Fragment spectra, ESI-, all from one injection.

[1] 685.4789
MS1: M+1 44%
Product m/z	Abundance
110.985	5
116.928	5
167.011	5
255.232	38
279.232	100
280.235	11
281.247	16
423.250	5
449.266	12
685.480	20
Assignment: Ion C38H70O8P-, likely [M-H]- of C38H71O8P; structure open. Retention 5.6 min. CE 30.
Fragment ions: 110.985: CH4O4P- | 167.011: C4H8O5P- | 255.232: C16H31O2- | 279.232: C18H31O2- | 281.247: C18H33O2- | 423.250: C20H40O7P- | 449.266: C22H42O7P- | 685.480: precursor
Structure candidates for C38H71O8P [M-H]-, most likely first: CCCCCC=CCC=CCCCCCCCC(=O)OCC(COP(=O)(O)OC)OC(=O)CCCCCCCCCCCCCCC (in silico): 13% | CCCCCCC=CCCCCCCCC(=O)OCC(COP(=O)(O)OC)OC(=O)CCCCCCCC=CCCCCCCCC: 11% | CCCCCCCC=CCCCCCCCC(=O)OCC(COP(=O)(O)OC)OC(=O)CCCCCCCC=CCCCCCCC: 4% | none of these: 72%

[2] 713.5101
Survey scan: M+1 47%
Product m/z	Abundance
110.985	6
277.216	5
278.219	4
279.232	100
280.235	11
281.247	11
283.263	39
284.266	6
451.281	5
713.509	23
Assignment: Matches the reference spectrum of *OCC(COP(=O)(O)OC)O* with * = 2 chains, 36:2 in total: C40H75O8P, ion [M-H]-. Retention 5.6 min. CE 30.
Fragment ions: 110.985: CH4O4P- | 279.232: C18H31O2- | 281.247: C18H33O2- | 283.263: C18H35O2- | 713.509: precursor

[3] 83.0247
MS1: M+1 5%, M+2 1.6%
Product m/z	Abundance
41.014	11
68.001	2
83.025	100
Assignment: Ion C3H3N2O-, likely [M-H]- of C3H4N2O; structure open. Retention 5.6 min. CE 30.
Fragment ions: 68.001: C2N2O-• | 83.025: precursor
Structure candidates for C3H4N2O [M-H]-, most likely first: N-cyanoacetamide, CC(=O)NC#N: 43% | none of these: 57%

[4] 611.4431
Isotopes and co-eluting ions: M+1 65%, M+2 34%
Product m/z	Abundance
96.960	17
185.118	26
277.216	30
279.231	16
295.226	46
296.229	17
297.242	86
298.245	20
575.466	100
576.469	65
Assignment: No confident match or formula. Retention 5.6 min. CE 30.

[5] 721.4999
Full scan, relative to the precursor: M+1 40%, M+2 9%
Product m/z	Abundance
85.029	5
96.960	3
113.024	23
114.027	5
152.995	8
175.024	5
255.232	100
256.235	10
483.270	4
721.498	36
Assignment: phosphatidylglycerol (or its isomer BMP); PG 16:0_16:0; C38H75O10P; [M-H]-. Retention 5.6 min. CE 30.
Fragment ions: 85.029: C4H5O2- | 113.024: C5H5O3- | 152.995: C3H6O5P- | 175.024: C6H7O6- | 255.232: C16H31O2- | 721.498: precursor

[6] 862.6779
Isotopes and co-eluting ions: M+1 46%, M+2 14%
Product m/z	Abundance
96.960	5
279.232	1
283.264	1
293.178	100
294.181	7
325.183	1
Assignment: No annotation. Retention 5.6 min. CE 30.

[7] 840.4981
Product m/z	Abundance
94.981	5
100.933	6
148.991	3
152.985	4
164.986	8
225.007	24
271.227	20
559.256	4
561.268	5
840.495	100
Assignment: No annotation. Retention 5.6 min. CE 30.

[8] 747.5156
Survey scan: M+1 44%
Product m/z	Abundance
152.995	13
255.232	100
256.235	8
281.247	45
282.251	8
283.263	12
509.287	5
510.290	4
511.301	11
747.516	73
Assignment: Level 3: PG 16:0_18:1 | C40H77O10P | [M-H]-. Retention 5.6 min. CE 30.
Fragment ions: 152.995: C3H6O5P- | 255.232: C16H31O2- | 281.247: C18H33O2- | 283.263: C18H35O2- | 509.287: C24H46O9P- | 747.516: precursor

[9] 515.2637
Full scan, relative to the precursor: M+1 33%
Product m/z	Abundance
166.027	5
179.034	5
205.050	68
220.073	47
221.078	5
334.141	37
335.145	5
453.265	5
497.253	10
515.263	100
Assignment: Ion C29H39O8-, likely [M-H]- of C29H40O8; structure open. Retention 5.6 min. CE 30.
Fragment ions: 179.034: C9H7O4- | 205.050: C11H9O4- | 220.073: C12H12O4-• | 334.141: C18H22O6-• | 497.253: C29H37O7- (H2O lost) | 515.263: precursor

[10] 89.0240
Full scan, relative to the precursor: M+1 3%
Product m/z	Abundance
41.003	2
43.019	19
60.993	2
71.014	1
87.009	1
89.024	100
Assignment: Ion formula C3H5O3-; adduct and structure open. Possibly formed in the source. Retention 5.6 min. CE 30.
Fragment ions: 41.003: C2HO- (CH4O2 lost) | 43.019: C2H3O- (CH2O2 lost) | 60.993: CHO3- (C2H4 lost) | 71.014: C3H3O2- (H2O lost) | 89.024: precursor

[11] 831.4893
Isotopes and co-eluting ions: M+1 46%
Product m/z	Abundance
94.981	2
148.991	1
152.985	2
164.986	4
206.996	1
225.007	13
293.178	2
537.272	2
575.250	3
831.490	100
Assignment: No annotation. Retention 5.6 min. CE 30.

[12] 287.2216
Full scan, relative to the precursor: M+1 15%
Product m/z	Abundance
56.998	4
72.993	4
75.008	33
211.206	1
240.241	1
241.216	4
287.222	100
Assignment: Ion formula C16H31O4-; adduct and structure open. Possibly formed in the source. Retention 5.6 min. CE 30.
Fragment ions: 56.998: C2HO2- | 72.993: C2HO3- | 75.008: C2H3O3- | 241.216: C15H29O2- (CH2O2 lost) | 287.222: precursor

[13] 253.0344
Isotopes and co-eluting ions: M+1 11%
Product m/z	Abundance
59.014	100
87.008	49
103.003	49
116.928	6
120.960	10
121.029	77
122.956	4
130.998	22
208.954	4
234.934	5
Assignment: Ion formula C11H9O7-; adduct and structure open. Likely class: Benzene and substituted derivatives. Retention 5.6 min. CE 30.
Fragment ions: 59.014: C2H3O2- | 87.008: C3H3O3- | 103.003: C3H3O4- | 121.029: C7H5O2- | 130.998: C4H3O5-

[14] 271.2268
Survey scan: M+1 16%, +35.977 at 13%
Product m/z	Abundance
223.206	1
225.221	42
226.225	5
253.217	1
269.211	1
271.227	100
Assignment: Ion formula C16H31O3-; adduct and structure open. Retention 5.6 min. CE 30.
Fragment ions: 225.221: C15H29O- (CH2O2 lost) | 271.227: precursor

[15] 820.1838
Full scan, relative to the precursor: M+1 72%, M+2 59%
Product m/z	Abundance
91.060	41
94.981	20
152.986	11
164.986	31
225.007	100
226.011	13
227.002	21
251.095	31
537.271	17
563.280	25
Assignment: Unassigned. Retention 5.6 min. CE 30.

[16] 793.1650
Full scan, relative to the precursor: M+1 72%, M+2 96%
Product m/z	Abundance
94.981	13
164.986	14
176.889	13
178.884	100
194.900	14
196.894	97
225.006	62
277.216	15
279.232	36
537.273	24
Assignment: No confident match or formula. Retention 5.6 min. CE 30.

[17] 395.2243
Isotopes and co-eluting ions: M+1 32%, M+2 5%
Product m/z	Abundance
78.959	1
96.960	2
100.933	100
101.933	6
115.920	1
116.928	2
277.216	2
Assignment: Unknown. Retention 5.6 min. CE 30.

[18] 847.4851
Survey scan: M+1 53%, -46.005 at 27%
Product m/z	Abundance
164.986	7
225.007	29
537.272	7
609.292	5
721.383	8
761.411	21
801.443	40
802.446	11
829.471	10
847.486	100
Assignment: Not annotated. Retention 5.6 min. CE 30.

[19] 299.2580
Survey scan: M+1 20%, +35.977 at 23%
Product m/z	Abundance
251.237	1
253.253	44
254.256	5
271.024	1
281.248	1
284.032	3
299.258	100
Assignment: Ion formula C18H35O3-; adduct and structure open. Retention 5.7 min. CE 30.
Fragment ions: 253.253: C17H33O- (CH2O2 lost) | 299.258: precursor

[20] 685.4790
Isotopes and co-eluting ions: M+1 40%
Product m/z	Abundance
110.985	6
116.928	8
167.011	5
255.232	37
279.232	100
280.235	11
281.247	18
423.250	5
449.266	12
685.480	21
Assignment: Ion C38H70O8P-, likely [M-H]- of C38H71O8P; structure open. Retention 5.7 min. CE 30.
Fragment ions: 110.985: CH4O4P- | 167.011: C4H8O5P- | 255.232: C16H31O2- | 279.232: C18H31O2- | 281.247: C18H33O2- | 423.250: C20H40O7P- | 449.266: C22H42O7P- | 685.480: precursor
Structure candidates for C38H71O8P [M-H]-, most likely first: CCCCCC=CCC=CCCCCCCCC(=O)OCC(COP(=O)(O)OC)OC(=O)CCCCCCCCCCCCCCC (in silico): 13% | CCCCCCC=CCCCCCCCC(=O)OCC(COP(=O)(O)OC)OC(=O)CCCCCCCC=CCCCCCCCC: 11% | CCCCCCCC=CCCCCCCCC(=O)OCC(COP(=O)(O)OC)OC(=O)CCCCCCCC=CCCCCCCC: 4% | none of these: 72%

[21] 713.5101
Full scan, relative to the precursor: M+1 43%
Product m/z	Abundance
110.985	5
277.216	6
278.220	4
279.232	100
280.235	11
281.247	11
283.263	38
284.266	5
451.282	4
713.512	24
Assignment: *OCC(COP(=O)(O)OC)O* with * = 2 chains, 36:2 in total, C40H75O8P, [M-H]- (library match). Retention 5.7 min. CE 30.
Fragment ions: 110.985: CH4O4P- | 279.232: C18H31O2- | 281.247: C18H33O2- | 283.263: C18H35O2- | 713.512: precursor

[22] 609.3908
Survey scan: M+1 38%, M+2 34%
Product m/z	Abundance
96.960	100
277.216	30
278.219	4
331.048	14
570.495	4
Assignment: No confident match or formula. Retention 5.7 min. CE 30.

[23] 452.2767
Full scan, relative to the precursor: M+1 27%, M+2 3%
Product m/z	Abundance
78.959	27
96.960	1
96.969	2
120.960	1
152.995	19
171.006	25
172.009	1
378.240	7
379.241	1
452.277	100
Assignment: Ion formula C21H43NO7P-; adduct and structure open. Likely class: Glycerophospholipids. Retention 5.7 min. CE 30.
Fragment ions: 78.959: O3P- | 96.969: H2O4P- | 152.995: C3H6O5P- | 171.006: C3H8O6P- | 378.240: C18H37NO5P- (C3H6O2 lost) | 452.277: precursor

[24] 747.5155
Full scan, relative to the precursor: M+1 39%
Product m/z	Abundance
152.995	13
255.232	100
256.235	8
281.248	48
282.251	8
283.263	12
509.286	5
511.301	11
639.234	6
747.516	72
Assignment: Lipid: PG 16:0_18:1 (C40H77O10P, [M-H]-). Retention 5.7 min. CE 30.
Fragment ions: 152.995: C3H6O5P- | 255.232: C16H31O2- | 281.248: C18H33O2- | 283.263: C18H35O2- | 509.286: C24H46O9P- | 511.301: C24H48O9P- | 747.516: precursor

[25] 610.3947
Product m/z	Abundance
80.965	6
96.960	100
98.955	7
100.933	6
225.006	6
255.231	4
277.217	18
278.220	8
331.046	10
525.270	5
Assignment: Unknown. Retention 5.7 min. CE 30.

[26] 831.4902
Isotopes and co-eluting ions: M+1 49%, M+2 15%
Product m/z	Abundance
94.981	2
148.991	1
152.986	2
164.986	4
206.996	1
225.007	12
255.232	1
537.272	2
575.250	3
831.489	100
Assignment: Unassigned. Retention 5.7 min. CE 30.

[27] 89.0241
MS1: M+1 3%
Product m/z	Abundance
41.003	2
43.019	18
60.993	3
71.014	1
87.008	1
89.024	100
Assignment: Ion formula C3H5O3-; adduct and structure open. Retention 5.7 min. CE 30.
Fragment ions: 41.003: C2HO- (CH4O2 lost) | 43.019: C2H3O- (CH2O2 lost) | 60.993: CHO3- (C2H4 lost) | 71.014: C3H3O2- (H2O lost) | 89.024: precursor

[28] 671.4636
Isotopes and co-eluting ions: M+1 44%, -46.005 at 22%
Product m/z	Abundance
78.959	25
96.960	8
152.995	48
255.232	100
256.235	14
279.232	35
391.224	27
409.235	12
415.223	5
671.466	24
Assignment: Head-group and chain ions give phosphatidic acid: PA 16:0_18:2, C37H69O8P, [M-H]-. Retention 5.7 min. CE 30.
Fragment ions: 78.959: O3P- | 152.995: C3H6O5P- | 255.232: C16H31O2- | 279.232: C18H31O2- | 391.224: C19H36O6P- | 409.235: C19H38O7P- | 415.223: C21H36O6P- | 671.466: precursor

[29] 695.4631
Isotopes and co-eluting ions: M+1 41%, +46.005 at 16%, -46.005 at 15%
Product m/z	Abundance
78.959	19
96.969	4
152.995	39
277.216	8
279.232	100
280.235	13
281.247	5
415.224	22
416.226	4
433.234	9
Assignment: Lipid: PA 18:2_18:2 (C39H69O8P, [M-H]-). Retention 5.7 min. CE 30.
Fragment ions: 78.959: O3P- | 152.995: C3H6O5P- | 277.216: C18H29O2- | 279.232: C18H31O2- | 281.247: C18H33O2- | 415.224: C21H36O6P- | 433.234: C21H38O7P-

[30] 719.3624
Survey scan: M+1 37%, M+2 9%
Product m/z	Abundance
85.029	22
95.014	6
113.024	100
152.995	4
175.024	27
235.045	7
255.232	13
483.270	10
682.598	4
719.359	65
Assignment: Ion C38H55O13-, likely [M-H]- of C38H56O13; structure open. Retention 5.7 min. CE 30.
Fragment ions: 85.029: C4H5O2- | 95.014: C5H3O2- | 113.024: C5H5O3- | 175.024: C6H7O6- | 235.045: C8H11O8- | 255.232: C16H31O2- | 719.359: precursor
Structure candidates for C38H56O13 [M-H]-, most likely first: CC(=O)OC1C(O)C(OC2C(O)CC3(C)C(CCC4(C)C3CC=C3C5CC(C)(C)CCC5(C(=O)O)CCC34C)C2(C)C(=O)O)OC(C(=O)O)C1O (in silico): 7% | CC(=O)OC1C(C(=O)O)OC(OC2C(O)CC3(C)C(CCC4(C)C3CC=C3C5CC(C)(C)CCC5(C(=O)O)CCC34C)C2(C)C(=O)O)C(O)C1O (in silico): 7% | none of these: 86%

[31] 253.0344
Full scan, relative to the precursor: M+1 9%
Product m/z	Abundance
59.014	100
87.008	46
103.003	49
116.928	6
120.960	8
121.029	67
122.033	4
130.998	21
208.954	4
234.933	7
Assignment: Ion formula C11H9O7-; adduct and structure open. Retention 5.7 min. CE 30.
Fragment ions: 59.014: C2H3O2- | 87.008: C3H3O3- | 103.003: C3H3O4- | 121.029: C7H5O2- | 130.998: C4H3O5-

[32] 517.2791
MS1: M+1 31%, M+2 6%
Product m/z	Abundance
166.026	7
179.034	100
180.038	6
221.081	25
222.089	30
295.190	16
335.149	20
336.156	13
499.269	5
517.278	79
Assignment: Ion C29H41O8-, likely [M-H]- of C29H42O8; structure open. Retention 5.7 min. CE 30.
Fragment ions: 179.034: C9H7O4- | 221.081: C12H13O4- | 222.089: C12H14O4-• | 295.190: C17H27O4- | 335.149: C18H23O6- | 499.269: C29H39O7- (H2O lost) | 517.278: precursor

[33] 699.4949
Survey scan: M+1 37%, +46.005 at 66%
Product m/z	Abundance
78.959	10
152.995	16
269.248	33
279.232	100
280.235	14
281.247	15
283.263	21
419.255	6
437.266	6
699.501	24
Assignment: PA 36:2, C39H73O8P, [M-H]-; phosphatidic acid by its class-specific fragments. Only the total of carbons and double bonds is known. Retention 5.7 min. CE 30.
Fragment ions: 78.959: O3P- | 152.995: C3H6O5P- | 269.248: C17H33O2- | 279.232: C18H31O2- | 281.247: C18H33O2- | 283.263: C18H35O2- | 419.255: C21H40O6P- | 437.266: C21H42O7P- | 699.501: precursor

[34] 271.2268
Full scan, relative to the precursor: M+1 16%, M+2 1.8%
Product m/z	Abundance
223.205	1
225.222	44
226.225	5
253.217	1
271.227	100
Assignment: Ion formula C16H31O3-; adduct and structure open. Retention 5.7 min. CE 30.
Fragment ions: 225.222: C15H29O- (CH2O2 lost) | 271.227: precursor

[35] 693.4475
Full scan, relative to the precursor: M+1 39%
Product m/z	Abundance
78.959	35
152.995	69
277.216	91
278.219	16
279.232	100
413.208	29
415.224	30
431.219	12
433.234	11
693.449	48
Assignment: Head-group and chain ions give phosphatidic acid: PA 18:2_18:3, C39H67O8P, [M-H]-. Retention 5.7 min. CE 30.
Fragment ions: 78.959: O3P- | 152.995: C3H6O5P- | 277.216: C18H29O2- | 279.232: C18H31O2- | 413.208: C21H34O6P- | 415.224: C21H36O6P- | 431.219: C21H36O7P- | 433.234: C21H38O7P- | 693.449: precursor

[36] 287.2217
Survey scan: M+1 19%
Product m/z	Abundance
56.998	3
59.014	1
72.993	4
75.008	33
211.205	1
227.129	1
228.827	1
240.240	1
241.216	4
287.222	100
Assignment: Ion formula C16H31O4-; adduct and structure open. Likely class: Fatty Acyls. Retention 5.7 min. CE 30.
Fragment ions: 56.998: C2HO2- | 72.993: C2HO3- | 75.008: C2H3O3- | 241.216: C15H29O2- (CH2O2 lost) | 287.222: precursor

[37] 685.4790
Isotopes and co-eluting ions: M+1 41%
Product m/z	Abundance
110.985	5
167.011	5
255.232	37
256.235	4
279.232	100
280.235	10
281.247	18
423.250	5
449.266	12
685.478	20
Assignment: Ion C38H70O8P-, likely [M-H]- of C38H71O8P; structure open. Retention 5.8 min. CE 30.
Fragment ions: 110.985: CH4O4P- | 167.011: C4H8O5P- | 255.232: C16H31O2- | 279.232: C18H31O2- | 281.247: C18H33O2- | 423.250: C20H40O7P- | 449.266: C22H42O7P- | 685.478: precursor
Structure candidates for C38H71O8P [M-H]-, most likely first: CCCCCC=CCC=CCCCCCCCC(=O)OCC(COP(=O)(O)OC)OC(=O)CCCCCCCCCCCCCCC (in silico): 13% | CCCCCCC=CCCCCCCCC(=O)OCC(COP(=O)(O)OC)OC(=O)CCCCCCCC=CCCCCCCCC: 11% | CCCCCCCC=CCCCCCCCC(=O)OCC(COP(=O)(O)OC)OC(=O)CCCCCCCC=CCCCCCCC: 4% | none of these: 72%

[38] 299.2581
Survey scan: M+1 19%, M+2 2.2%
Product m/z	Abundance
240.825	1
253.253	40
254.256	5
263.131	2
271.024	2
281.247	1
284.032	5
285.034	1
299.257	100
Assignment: Ion formula C18H35O3-; adduct and structure open. Retention 5.8 min. CE 30.
Fragment ions: 253.253: C17H33O- (CH2O2 lost) | 299.257: precursor

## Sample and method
Organism: Medicago sativa (alfalfa silage)
Acquired on: Thermo Orbitrap Exploris 120
This injection: treatment: Lactiplantibacillus plantarum BX62 inoculation; method: negative mode; material: alfalfa silage; factor: BX62 inoculation; sample source: BX62 Silage; chromatography: Reversed phase; Phenomenex Kinetex HILIC (50 x 2.1 mm, 2.6 μm)
Title: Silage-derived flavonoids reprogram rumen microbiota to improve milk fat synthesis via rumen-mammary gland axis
